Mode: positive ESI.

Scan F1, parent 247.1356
247.1331 100 <C15H19O3+ (precursor)>, 230.1267 6, 229.1222 35 <C15H17O2+ (H2O lost)>, 217.1218 7 <C14H17O2+ (CH2O lost)>, 211.1120 5 <C15H15O+ (2 H2O lost)>, 201.1276 9 <C14H17O+ (CH2O2 lost)>, 191.0622 7, 187.0770 5, 186.1353 6, 185.1336 46 <C14H17+ (CH2O3 lost)>, 177.0531 5, 175.0778 5, 173.0525 6, 161.0577 7, 159.1161 4, 157.1012 6 <C12H13+ (C3H6O3 lost)>, 143.0858 11 <C11H11+>, 81.0697 5 <C6H9+>
-> Composition C15H19O3+; not identified further. Estimated probability 1.00. Eluted at 569 s.

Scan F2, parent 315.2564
280.2367 20, 279.2324 100 <C18H31O2+ (2 H2O lost)>, 261.2213 27 <C18H29O+ (3 H2O lost)>, 243.2108 14 <C18H27+ (H8O4 lost)>, 195.1386 11, 155.1441 18 <C10H19O+>, 149.1324 10 <C11H17+>, 141.1280 20 <C9H17O+>, 141.0916 9 <C8H13O2+>, 137.1333 18 <C10H17+>, 135.1170 15 <C10H15+>, 123.1167 13 <C9H15+>, 121.1018 14 <C9H13+>, 109.1019 24 <C8H13+>, 107.0861 12 <C8H11+>, 97.1012 10 <C7H13+>, 95.0861 38 <C7H11+>, 81.0704 24 <C6H9+>
-> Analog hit: FA 18:2;O | [M+H]+ | delta +18.0106 | +H2O. Ion formula C18H35O4+. The formula is firmer than the structure. Eluted at 618 s.

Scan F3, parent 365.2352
365.2314 5 <C21H33O5+ (precursor)>, 232.1423 17, 231.1381 100 <C15H19O2+>, 213.1275 15, 203.1429 14 <C14H19O+>, 201.1269 9 <C14H17O+>, 195.1172 4 <C15H15+>, 189.1272 14 <C13H17O+>, 188.1160 9, 187.1123 40 <C13H15O+>, 185.1322 4, 175.0751 4 <C11H11O2+>, 171.0812 4 <C12H11O+>, 162.0637 5, 161.0598 55 <C10H9O2+>, 133.0649 19 <C9H9O+>, 119.0501 4, 81.0713 4
-> Composition C21H33O5+; not identified further. Likely class: Naphthofurans. Estimated probability 0.99. Eluted at 554 s.
Candidates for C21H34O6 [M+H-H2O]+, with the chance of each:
- CCCCCC(=O)OC1C=C2COC(O)C2(O)C2(C)C(O)CCC(C)(C)C12: 0.30
- none of these: 0.70

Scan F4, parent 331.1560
331.1539 39 <C19H23O5+ (precursor)>, 300.1312 10, 299.1281 52 <C18H19O4+ (CH4O lost)>, 298.1556 5, 297.1478 12, 257.1112 5, 257.0836 4, 256.1063 20, 255.1021 100 <C16H15O3+ (C3H8O2 lost)>, 244.1095 7, 243.0661 4, 241.0861 7 <C15H13O3+ (C4H10O2 lost)>, 217.0491 4 <C12H9O4+>, 213.0549 10 <C13H9O3+>, 201.0556 4 <C12H9O3+>, 199.0400 14 <C12H7O3+>
-> Composition C19H23O5+; not identified further. Estimated probability 0.99. Eluted at 555 s.

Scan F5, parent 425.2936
425.2897 100 <C24H41O6+ (precursor)>, 407.2799 34 <C24H39O5+ (H2O lost)>, 389.2644 16, 353.1011 19, 293.2116 20 <C18H29O3+>, 268.2004 18, 267.1960 74 <C16H27O3+>, 250.1879 18, 249.1850 98 <C16H25O2+>, 237.1858 52 <C15H25O2+>, 237.1492 44 <C14H21O3+>, 231.1748 40 <C16H23O+>, 219.1383 19 <C14H19O2+>, 183.1744 22 <C12H23O+>, 169.0862 17 <C9H13O3+>, 153.0914 20 <C9H13O2+>, 109.1018 22 <C8H13+>, 95.0855 17 <C7H11+>
-> Composition C24H41O6+; not identified further. Estimated probability 0.95. Eluted at 589 s.

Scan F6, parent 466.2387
407.1952 3, 391.1826 7, 390.1940 4, 389.1877 21 <C23H30ClO3+ (C2H7NO2 lost)>, 367.1207 5, 349.1128 3, 269.0741 6, 267.0778 17 <C14H16ClO3+>, 264.9821 3, 202.0165 4, 201.0135 31, 200.0204 9, 199.0164 100 <C9H8ClO3+>, 191.1794 3, 177.1634 11 <C13H21+>, 149.1337 3, 135.1167 18 <C10H15+>, 121.1003 6
-> Ion C25H37ClNO5+, likely [M+NH4]+ of C25H33ClO5; structure open. Estimated probability 0.93. Eluted at 573 s.
Candidates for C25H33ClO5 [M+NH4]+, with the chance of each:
- CC(=O)Oc1c(Cl)c(C)c(C=O)c(O)c1CC=C(C)CCC1(C)C(C)CCC(=O)C1C: 0.47
- CC(=O)OC1CCC(C)C(C)(C=CC(C)=CCc2c(O)c(Cl)c(C)c(C=O)c2O)C1C (in silico): 0.06
- none of these: 0.47

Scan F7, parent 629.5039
611.4879 15 <C36H67O7+ (H2O lost)>, 298.2466 8, 297.2426 33 <C18H33O3+>, 280.2353 20, 279.2326 100 <C18H31O2+>, 261.2213 23 <C18H29O+>, 251.2376 23 <C17H31O+>, 233.2269 12 <C17H29+>, 183.1386 11 <C11H19O2+>, 181.1595 7 <C12H21O+>, 157.0873 9, 155.1435 18 <C10H19O+>, 155.1072 14 <C9H15O2+>, 141.1275 26 <C9H17O+>, 141.0912 14 <C8H13O2+>, 139.1120 7 <C9H15O+>, 121.1009 9 <C9H13+>, 95.0854 10 <C7H11+>
-> Composition C36H69O8+; not identified further. Estimated probability 0.97. Eluted at 620 s.

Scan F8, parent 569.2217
287.1183 3, 286.1158 21, 285.1130 100 <C17H17O4+>, 230.0532 12, 229.0505 68 <C13H9O4+>
-> Composition C34H33O8+; not identified further. Estimated probability 0.99. Eluted at 635 s.

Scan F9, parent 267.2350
267.2321 91 <C17H31O2+ (precursor)>, 249.2228 74 <C17H29O+ (H2O lost)>, 231.2113 100 <C17H27+ (2 H2O lost)>, 205.1963 27 <C15H25+ (C2H6O2 lost)>, 191.1802 19 <C14H23+ (C3H8O2 lost)>, 175.1484 22, 161.1334 22, 149.1322 49 <C11H17+>, 147.1172 26, 135.1176 57 <C10H15+>, 133.1022 28 <C10H13+>, 123.1175 18 <C9H15+>, 121.1008 39 <C9H13+>, 109.1017 37 <C8H13+>, 107.0858 22 <C8H11+>, 97.1011 17 <C7H13+>, 95.0860 43 <C7H11+>, 81.0705 27 <C6H9+>
-> Composition C17H31O2+; not identified further. Estimated probability 0.99. Eluted at 612 s.

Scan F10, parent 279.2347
279.2318 100 <C18H31O2+ (precursor)>, 261.2228 22 <C18H29O+ (H2O lost)>, 243.2089 12, 233.2269 5 <C17H29+ (CH2O2 lost)>, 209.1549 6 <C13H21O2+ (C5H10 lost)>, 195.1379 8 <C12H19O2+ (C6H12 lost)>, 173.1330 5, 163.1492 6 <C12H19+>, 151.1485 9 <C11H19+>, 149.1330 7 <C11H17+>, 141.1278 16, 137.1329 10 <C10H17+>, 135.1177 7 <C10H15+>, 123.1165 10 <C9H15+>, 121.1013 7 <C9H13+>, 109.1014 13 <C8H13+>, 95.0859 22 <C7H11+>, 81.0699 13 <C6H9+>
-> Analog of FA 18:3 ethyl ester; mass difference -28.0313, -C2H4. Formula C18H30O2, [M+H]+. Suggests C2H4 fewer (chain two carbons shorter). The formula is firmer than the structure. May be an in-source fragment of F7. Eluted at 621 s.

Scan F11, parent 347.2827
312.2607 21, 311.2585 100 <C19H35O3+ (2 H2O lost)>, 297.2417 15 <C18H33O3+ (CH6O2 lost)>, 280.2350 20, 279.2322 100 <C18H31O2+ (CH8O3 lost)>, 261.2214 33 <C18H29O+ (CH10O4 lost)>, 251.2377 36 <C17H31O+ (C2H8O4 lost)>, 233.2271 16 <C17H29+>, 183.1746 15 <C12H23O+>, 157.1586 25 <C10H21O+>, 157.0865 15 <C8H13O3+>, 155.1438 40 <C10H19O+>, 141.0912 36 <C8H13O2+>, 135.1171 14 <C10H15+>, 109.1012 14 <C8H13+>, 95.0858 31 <C7H11+>, 83.0854 19 <C6H11+>, 81.0706 17 <C6H9+>
-> Ion C19H39O5+, likely [M+H]+ of C19H38O5; structure open. Likely class: Fatty Acyls. Estimated probability 0.99. Eluted at 594 s.

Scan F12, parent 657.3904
329.1963 13 <C17H29O6+>, 312.1891 10, 311.1861 51 <C17H27O5+>, 293.1754 19 <C17H25O4+>, 284.1941 17, 283.1918 90 <C16H27O4+>, 275.1646 10 <C17H23O3+>, 266.1841 6, 265.1808 31 <C16H25O3+>, 256.1995 17, 255.1970 100 <C15H27O3+>, 247.1700 20 <C16H23O2+>, 238.1890 10, 237.1862 57 <C15H25O2+>, 219.1753 7 <C15H23O+>, 210.1938 7, 209.1910 43 <C14H25O+>, 191.1797 4 <C14H23+>
-> Composition C34H57O12+; not identified further. Estimated probability 0.93. Eluted at 564 s.

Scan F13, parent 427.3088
427.3044 43 <C24H43O6+ (precursor)>, 410.2970 28, 409.2941 100 <C24H41O5+ (H2O lost)>, 409.1636 27, 392.2868 18, 391.2850 60 <C24H39O4+ (2 H2O lost)>, 373.2729 28 <C24H37O3+ (3 H2O lost)>, 269.2124 27 <C16H29O3+>, 251.2003 75 <C16H27O2+>, 237.1482 29 <C14H21O3+>, 233.1898 45 <C16H25O+>, 215.1803 25 <C16H23+>, 195.1745 46 <C13H23O+>, 179.1076 23 <C11H15O2+>, 177.1635 31 <C13H21+>, 169.0857 30 <C9H13O3+>, 153.0911 20 <C9H13O2+>, 95.0852 21 <C7H11+>
-> Composition C24H43O6+; not identified further. Estimated probability 0.90. Eluted at 572 s.

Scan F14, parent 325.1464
325.1436 53 <C20H21O4+ (precursor)>, 308.1349 22, 307.1335 98 <C20H19O3+ (H2O lost)>, 297.1484 32 <C19H21O3+ (CO lost)>, 282.1570 21, 281.1541 100 <C19H21O2+ (CO2 lost)>, 280.1426 22, 279.1387 99 <C19H19O2+ (CH2O2 lost)>, 265.0878 25 <C17H13O3+ (C3H8O lost)>, 253.1584 25 <C18H21O+ (C2O3 lost)>, 251.1431 22 <C18H19O+ (C2H2O3 lost)>, 243.0614 11, 237.0917 25 <C16H13O2+ (C4H8O2 lost)>, 223.0767 16 <C15H11O2+>, 211.1136 11, 210.1020 12, 209.0968 14 <C15H13O+>, 181.1020 14 <C14H13+>
-> Composition C20H21O4+; not identified further. Estimated probability 0.99. Eluted at 615 s.

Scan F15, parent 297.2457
297.2431 11 <C18H33O3+ (precursor)>, 280.2364 21, 279.2324 100 <C18H31O2+ (H2O lost)>, 261.2212 32 <C18H29O+ (2 H2O lost)>, 251.2368 9 <C17H31O+ (CH2O2 lost)>, 243.2113 14 <C18H27+ (3 H2O lost)>, 233.2262 12 <C17H29+ (CH2O2 + H2O lost)>, 195.1385 9 <C12H19O2+>, 155.1439 10 <C10H19O+>, 149.1327 14 <C11H17+>, 141.1276 28 <C9H17O+>, 137.1328 15 <C10H17+>, 135.1171 15 <C10H15+>, 123.1172 13 <C9H15+>, 121.1015 15 <C9H13+>, 109.1018 19 <C8H13+>, 95.0857 29 <C7H11+>, 81.0704 21 <C6H9+>
-> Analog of FA 18:3; mass difference +18.0106, +H2O. That gives C18H33O3+. The link is tentative. Eluted at 620 s.

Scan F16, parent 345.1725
345.1700 100 <C20H25O5+ (precursor)>, 341.1580 1, 330.0747 3, 304.1252 3, 303.1219 17 <C17H19O5+ (C3H6 lost)>, 290.1106 3, 289.1078 17 <C16H17O5+ (C4H8 lost)>, 273.1108 1, 271.0972 3 <C16H15O4+ (C4H10O lost)>, 257.0812 3 <C15H13O4+ (C5H12O lost)>, 249.0785 1, 235.0611 1 <C12H11O5+>, 231.0655 3 <C13H11O4+>, 229.0874 3 <C14H13O3+>, 217.0497 7 <C12H9O4+>, 215.0718 4 <C13H11O3+>, 163.0746 1, 149.0607 2 <C9H9O2+>
-> Ion C20H25O5+, likely [M+H]+ of C20H24O5; structure open. Likely class: Coumarins and derivatives. Estimated probability 0.99. Eluted at 548 s.

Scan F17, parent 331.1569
331.1543 50 <C19H23O5+ (precursor)>, 300.1297 8, 299.1283 47 <C18H19O4+ (CH4O lost)>, 298.1527 7, 297.1477 12, 276.0997 6, 257.1133 4, 256.1055 18, 255.1019 100 <C16H15O3+ (C3H8O2 lost)>, 245.1134 8, 244.1098 47 <C15H16O3+•>, 241.0849 5, 217.0501 5 <C12H9O4+>, 215.0718 4, 213.0552 10 <C13H9O3+>, 201.0554 4, 199.0406 11, 188.0464 6
-> Composition C19H23O5+; not identified further. Estimated probability 0.99. Eluted at 556 s.

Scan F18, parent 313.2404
292.2601 13, 279.2321 22, 277.2148 49, 259.2090 22, 183.1392 20 <C11H19O2+>, 179.1425 15 <C12H19O+>, 165.1280 92 <C11H17O+>, 163.1122 22 <C11H15O+>, 161.1341 15, 151.1115 35 <C10H15O+>, 147.1168 100 <C11H15+>, 141.1268 12 <C9H17O+>, 135.1186 15, 123.1165 34 <C9H15+>, 121.1023 23 <C9H13+>, 99.0799 27 <C6H11O+>, 95.0848 33 <C7H11+>, 81.0708 27 <C6H9+>
-> Composition C18H33O4+; not identified further. Estimated probability 0.99. Eluted at 626 s.

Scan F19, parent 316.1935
316.1905 100 <C19H26NO3+ (precursor)>, 231.1021 10 <C14H15O3+ (C5H11N lost)>, 229.0872 5 <C14H13O3+ (C5H13N lost)>, 213.0919 6 <C14H13O2+>, 203.1081 7 <C13H15O2+>, 201.0918 14 <C13H13O2+>, 194.1537 5 <C12H20NO+>, 187.0772 4, 173.0996 3, 162.0641 4, 161.0596 55 <C10H9O2+>, 149.0589 3, 136.0467 3, 135.0446 29 <C8H7O2+>, 132.0513 5, 131.0492 48 <C9H7O+>, 103.0556 6, 86.0968 11 <C5H12N+>
-> Ion C19H26NO3+, likely [M+H]+ of C19H25NO3; structure open. Likely class: Benzodioxoles. Estimated probability 0.98. Eluted at 602 s.
Candidates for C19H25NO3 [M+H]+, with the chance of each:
- CC(C)CCNC(=O)C=CCCC=Cc1ccc2c(c1)OCO2 (in silico): 0.09
- piperettine, O=C(CCCCC=Cc1ccc2c(c1)OCO2)N1CCCCC1: 0.05
- CCC(C)CNC(=O)C=CCCC=Cc1ccc2c(c1)OCO2 (in silico): 0.04
- none of these: 0.82

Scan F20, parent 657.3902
329.1961 15 <C17H29O6+>, 312.1889 10, 311.1859 52 <C17H27O5+>, 293.1750 23 <C17H25O4+>, 284.1940 18, 283.1913 91 <C16H27O4+>, 275.1644 10 <C17H23O3+>, 266.1830 6, 265.1806 36 <C16H25O3+>, 256.1997 20, 255.1962 100 <C15H27O3+>, 247.1699 22 <C16H23O2+>, 238.1893 10, 237.1858 60 <C15H25O2+>, 219.1743 8 <C15H23O+>, 210.1936 9, 209.1908 48 <C14H25O+>, 201.1640 5 <C15H21+>
-> Composition C34H57O12+; not identified further. Estimated probability 0.93. Eluted at 565 s.

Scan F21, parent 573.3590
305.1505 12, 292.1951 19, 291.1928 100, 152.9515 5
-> Unassigned. Eluted at 583 s.

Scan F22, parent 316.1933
316.1922 100 <C19H26NO3+ (precursor)>, 231.1030 1 <C14H15O3+ (C5H11N lost)>, 203.1074 2 <C13H15O2+>, 194.1553 1 <C12H20NO+>, 189.0916 1 <C12H13O2+>, 187.0750 1, 173.0959 1 <C12H13O+>, 161.0612 1, 145.0654 1, 137.0593 1 <C8H9O2+>, 136.0480 2, 135.0447 18 <C8H7O2+>, 131.0498 1 <C9H7O+>, 112.0763 3 <C6H10NO+>, 98.0969 8 <C6H12N+>, 86.0969 8 <C5H12N+>, 84.0812 1 <C5H10N+>, 81.0710 1 <C6H9+>
-> Ion C19H26NO3+, likely [M+H]+ of C19H25NO3; structure open. Likely class: Benzodioxoles. Estimated probability 0.99. Eluted at 606 s.
Candidates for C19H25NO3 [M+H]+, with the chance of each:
- piperettine, O=C(CCCCC=Cc1ccc2c(c1)OCO2)N1CCCCC1: 0.30
- CCC(C=CC(=O)N1CCCCC1)Cc1ccc2c(c1)OCO2: 0.04
- none of these: 0.66

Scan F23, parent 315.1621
315.1597 100 <C19H23O4+ (precursor)>, 298.1518 8, 297.1492 39, 274.1169 2, 273.1127 11 <C16H17O4+ (C3H6 lost)>, 260.0987 2, 259.0968 13 <C15H15O4+ (C4H8 lost)>, 256.1048 7, 255.1022 37 <C16H15O3+ (C3H8O lost)>, 243.0977 2, 242.0901 8, 241.0869 45 <C15H13O3+ (C4H10O lost)>, 226.0624 2, 224.0787 2, 223.0758 7, 213.0916 2 <C14H13O2+>
-> [M+H]+ of C19H22O4. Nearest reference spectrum 6-(1,1-dimethylallyl)-2-(1-hydroxy-1-methylethyl)-2,3-dihydro-7h-furo[3,2-g]chromen-7-one, C=CC(C)(C)c1cc2cc3c(cc2oc1=O)OC(C(C)(C)O)C3; the fit is partial, so an isomer is as likely. Belongs to Coumarins and derivatives. Eluted at 558 s.

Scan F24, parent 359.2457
359.2441 89 <C19H35O6+ (precursor)>, 341.2318 62 <C19H33O5+ (H2O lost)>, 279.2311 76 <C18H31O2+ (CH4O4 lost)>, 261.2195 31, 251.2393 28, 233.2279 32 <C17H29+>, 183.1381 18 <C11H19O2+>, 181.1598 24 <C12H21O+>, 163.0748 21 <C10H11O2+>, 155.1063 19 <C9H15O2+>, 141.1281 100 <C9H17O+>, 135.1175 17 <C10H15+>, 123.1162 22 <C9H15+>, 121.1011 25 <C9H13+>, 109.1014 39 <C8H13+>, 107.0852 17 <C8H11+>, 95.0862 56 <C7H11+>, 81.0707 23 <C6H9+>
-> Composition C19H35O6+; not identified further. Estimated probability 0.92. Eluted at 614 s.

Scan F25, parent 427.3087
427.3026 41 <C24H43O6+ (precursor)>, 410.2985 25, 409.2949 100 <C24H41O5+ (H2O lost)>, 391.2834 48 <C24H39O4+ (2 H2O lost)>, 351.1778 65, 269.2102 20 <C16H29O3+>, 251.2013 98 <C16H27O2+>, 237.1475 29, 233.1912 40 <C16H25O+>, 219.1383 20 <C14H19O2+>, 215.1815 21, 195.1754 44 <C13H23O+>, 177.1636 35 <C13H21+>, 169.0867 34 <C9H13O3+>, 121.1012 21 <C9H13+>, 109.1019 18 <C8H13+>, 107.0860 23 <C8H11+>, 95.0863 20 <C7H11+>
-> Composition C24H43O6+; not identified further. Estimated probability 0.90. Eluted at 567 s.

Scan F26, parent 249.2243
249.2218 100 <C17H29O+ (precursor)>, 232.2154 11, 231.2117 66 <C17H27+ (H2O lost)>, 224.0887 18, 205.1939 13, 175.1484 9 <C13H19+ (C4H10O lost)>, 161.1332 16 <C12H17+ (C5H12O lost)>, 149.1339 28, 147.1175 12 <C11H15+>, 135.1176 27 <C10H15+>, 133.1025 8, 123.1163 10 <C9H15+>, 121.1019 19 <C9H13+>, 109.1016 17 <C8H13+>, 107.0851 9 <C8H11+>, 105.0706 8 <C8H9+>, 95.0856 21 <C7H11+>, 81.0702 8 <C6H9+>
-> Composition C17H29O+; not identified further. Estimated probability 0.97. Eluted at 612 s.

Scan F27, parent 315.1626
315.1605 100 <C19H23O4+ (precursor)>, 298.1523 8, 297.1492 37 <C19H21O3+ (H2O lost)>, 287.0019 1, 274.1155 1, 273.1122 8 <C16H17O4+ (C3H6 lost)>, 260.1005 1, 259.0972 10 <C15H15O4+ (C4H8 lost)>, 256.1055 6, 255.1023 31 <C16H15O3+ (C3H8O lost)>, 243.1001 2, 242.0899 6, 241.0868 38 <C15H13O3+ (C4H10O lost)>, 226.0635 1, 223.0762 4
-> Composition C19H23O4+; not identified further. Likely class: Coumarins and derivatives. Estimated probability 1.00. Eluted at 560 s.

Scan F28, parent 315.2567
297.2429 12 <C18H33O3+ (H2O lost)>, 280.2358 20, 279.2332 100 <C18H31O2+ (2 H2O lost)>, 261.2221 24 <C18H29O+ (3 H2O lost)>, 251.2365 9 <C17H31O+ (CH2O2 + H2O lost)>, 243.2115 12 <C18H27+ (H8O4 lost)>, 233.2268 9 <C17H29+ (CH6O4 lost)>, 181.1589 9 <C12H21O+>, 155.1433 16 <C10H19O+>, 141.1275 18 <C9H17O+>, 141.0911 9 <C8H13O2+>, 137.1332 14 <C10H17+>, 135.1169 11 <C10H15+>, 123.1171 9 <C9H15+>, 121.1015 11 <C9H13+>, 109.1016 14 <C8H13+>, 95.0858 27 <C7H11+>, 81.0706 15 <C6H9+>
-> Level 3: related to FA 18:2;O, with +H2O (+18.0106 Da). That gives C18H35O4+. The link is tentative. Eluted at 619 s.

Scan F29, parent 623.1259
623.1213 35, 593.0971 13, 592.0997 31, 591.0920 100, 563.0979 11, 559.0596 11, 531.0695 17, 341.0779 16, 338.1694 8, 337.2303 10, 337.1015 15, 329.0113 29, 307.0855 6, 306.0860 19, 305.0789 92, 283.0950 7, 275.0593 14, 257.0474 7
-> No confident match or formula. Eluted at 628 s.

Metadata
MS platform: Maxis II HD Bruker q-TOF
Preparation in this study: Natural product library plate 15 injected at 5 or 10 uL; Bruker Maxis II HD q-TOF, data-dependent MS/MS with varied filtering windows.
Run details: material: NIH natural products library plate 15; method: filtering window 10 Da
Dataset: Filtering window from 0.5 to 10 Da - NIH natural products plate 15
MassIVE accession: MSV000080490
